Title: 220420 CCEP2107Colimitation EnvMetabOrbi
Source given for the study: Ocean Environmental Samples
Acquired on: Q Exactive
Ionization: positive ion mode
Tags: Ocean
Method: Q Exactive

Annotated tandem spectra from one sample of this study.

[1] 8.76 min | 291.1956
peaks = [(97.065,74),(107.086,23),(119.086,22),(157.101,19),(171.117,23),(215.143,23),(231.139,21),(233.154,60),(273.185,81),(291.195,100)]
The ion is C18H27O3+.
Peak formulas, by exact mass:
291.195 C18H27O3+ precursor
273.185 C18H25O2+ (H2O lost)
233.154 C15H21O2+ (C3H6O lost)
231.139 C15H19O2+ (C3H8O lost)
215.143 C15H19O+ (C3H8O2 lost)
171.117 C13H15+
157.101 C12H13+
119.086 C9H11+
107.086 C8H11+
97.065 C6H9O+

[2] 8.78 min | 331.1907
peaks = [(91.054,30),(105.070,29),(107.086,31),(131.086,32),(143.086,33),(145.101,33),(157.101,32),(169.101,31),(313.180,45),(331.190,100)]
The ion is C20H27O4+.
Peak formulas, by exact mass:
331.190 C20H27O4+ precursor
313.180 C20H25O3+ (H2O lost)
169.101 C13H13+
157.101 C12H13+
145.101 C11H13+
143.086 C11H11+
131.086 C10H11+
107.086 C8H11+
105.070 C8H9+
91.054 C7H7+

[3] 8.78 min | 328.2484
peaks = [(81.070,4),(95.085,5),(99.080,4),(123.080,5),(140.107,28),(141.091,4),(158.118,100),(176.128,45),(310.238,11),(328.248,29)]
[M+H]+ of C18H33NO4; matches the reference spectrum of CC(C)CC1NC(=O)CCCCCCCC(C)OC(=O)CC1O.
Peak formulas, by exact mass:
328.248 C18H34NO4+ precursor
310.238 C18H32NO3+ (H2O lost)
176.128 C8H18NO3+
158.118 C8H16NO2+
140.107 C8H14NO+
123.080 C8H11O+

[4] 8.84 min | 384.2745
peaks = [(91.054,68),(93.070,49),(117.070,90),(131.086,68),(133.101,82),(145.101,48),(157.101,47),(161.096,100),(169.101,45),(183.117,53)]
The ion is C21H38NO5+.
Peak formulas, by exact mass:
183.117 C14H15+
169.101 C13H13+
161.096 C11H13O+
157.101 C12H13+
145.101 C11H13+
131.086 C10H11+
117.070 C9H9+
93.070 C7H9+
91.054 C7H7+

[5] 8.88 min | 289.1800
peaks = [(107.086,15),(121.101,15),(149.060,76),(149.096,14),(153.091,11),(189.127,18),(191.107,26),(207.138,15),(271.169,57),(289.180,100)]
The ion is C18H25O3+.
Peak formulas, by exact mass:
289.180 C18H25O3+ precursor
271.169 C18H23O2+ (H2O lost)
207.138 C13H19O2+ (C5H6O lost)
191.107 C12H15O2+ (C6H10O lost)
189.127 C13H17O+
153.091 C9H13O2+
149.096 C10H13O+
149.060 C9H9O2+
121.101 C9H13+
107.086 C8H11+

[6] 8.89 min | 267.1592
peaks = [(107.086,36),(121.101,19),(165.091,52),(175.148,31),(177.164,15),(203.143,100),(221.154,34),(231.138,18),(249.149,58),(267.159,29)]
The ion is C15H23O4+. Likely class: Prenol lipids.
Peak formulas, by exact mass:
267.159 C15H23O4+ precursor
249.149 C15H21O3+ (H2O lost)
231.138 C15H19O2+ (2 H2O lost)
221.154 C14H21O2+ (CH2O2 lost)
203.143 C14H19O+ (CH2O2 + H2O lost)
177.164 C13H21+ (C2H2O4 lost)
175.148 C13H19+ (C2H4O4 lost)
165.091 C10H13O2+
121.101 C9H13+
107.086 C8H11+

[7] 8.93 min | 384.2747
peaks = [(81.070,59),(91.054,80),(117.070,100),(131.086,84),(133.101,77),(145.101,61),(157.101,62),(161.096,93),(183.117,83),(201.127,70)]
The ion is C21H38NO5+.
Peak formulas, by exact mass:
201.127 C14H17O+
183.117 C14H15+
161.096 C11H13O+
157.101 C12H13+
145.101 C11H13+
131.086 C10H11+
117.070 C9H9+
91.054 C7H7+
81.070 C6H9+

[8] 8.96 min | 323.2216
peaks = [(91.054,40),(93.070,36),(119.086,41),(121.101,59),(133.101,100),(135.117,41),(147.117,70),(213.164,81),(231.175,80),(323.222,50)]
The ion is C19H31O4+.
Peak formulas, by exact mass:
323.222 C19H31O4+ precursor
231.175 C16H23O+ (C3H8O3 lost)
213.164 C16H21+
147.117 C11H15+
135.117 C10H15+
121.101 C9H13+
119.086 C9H11+
93.070 C7H9+
91.054 C7H7+

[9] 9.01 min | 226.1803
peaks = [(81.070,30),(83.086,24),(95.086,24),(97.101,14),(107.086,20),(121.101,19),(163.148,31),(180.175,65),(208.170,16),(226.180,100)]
Level 3: related to the [M+H-H2O]+ ion of Brassylic acid, O=C(O)CCCCCCCCCCCC(=O)O, with +HN -O (-0.9840 Da). (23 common, 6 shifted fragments) That gives C13H24NO2+. Probably O replaced by NH (such as acid to amide); the site is not known. The formula is firmer than the structure.
Peak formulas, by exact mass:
226.180 C13H24NO2+ precursor
208.170 C13H22NO+ (H2O lost)
180.175 C12H22N+ (CH2O2 lost)
163.148 C12H19+ (CH5NO2 lost)
121.101 C9H13+
107.086 C8H11+
97.101 C7H13+
95.086 C7H11+
83.086 C6H11+
81.070 C6H9+

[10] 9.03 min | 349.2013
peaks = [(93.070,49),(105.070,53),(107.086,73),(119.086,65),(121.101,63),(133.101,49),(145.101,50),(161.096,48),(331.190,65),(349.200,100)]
The ion is C20H29O5+.
Peak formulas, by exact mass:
349.200 C20H29O5+ precursor
331.190 C20H27O4+ (H2O lost)
161.096 C11H13O+
145.101 C11H13+
121.101 C9H13+
119.086 C9H11+
107.086 C8H11+
105.070 C8H9+
93.070 C7H9+

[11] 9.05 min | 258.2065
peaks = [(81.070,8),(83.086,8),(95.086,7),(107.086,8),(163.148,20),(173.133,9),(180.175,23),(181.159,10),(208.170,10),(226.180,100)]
Ion C14H28NO3+, likely [M+H]+ of C14H27NO3; structure open. Likely class: Fatty Acyls.
Peak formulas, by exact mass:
226.180 C13H24NO2+ (CH4O lost)
208.170 C13H22NO+ (CH6O2 lost)
181.159 C12H21O+ (C2H7NO2 lost)
180.175 C12H22N+ (C2H6O3 lost)
173.133 C13H17+ (CH11NO3 lost)
163.148 C12H19+ (C2H9NO3 lost)
107.086 C8H11+
95.086 C7H11+
83.086 C6H11+
81.070 C6H9+
Ranked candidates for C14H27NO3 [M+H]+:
COC(=O)CCCCCCCCCCCC(N)=O (in silico) (0.09)
14-amino-14-oxotetradecanoic acid, NC(=O)CCCCCCCCCCCCC(=O)O (in silico) (0.03)
none of these (0.88)

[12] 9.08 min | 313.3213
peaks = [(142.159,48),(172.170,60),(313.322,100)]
Ion C19H41N2O+, likely [M+H]+ of C19H40N2O; structure open. Likely class: Carboxylic acids and derivatives.
Peak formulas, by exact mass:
313.322 C19H41N2O+ precursor
172.170 C10H22NO+
142.159 C9H20N+
Ranked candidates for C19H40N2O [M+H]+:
CCCCCCCCNCCC(=O)NCCCCCCCC (in silico) (0.10)
none of these (0.90)
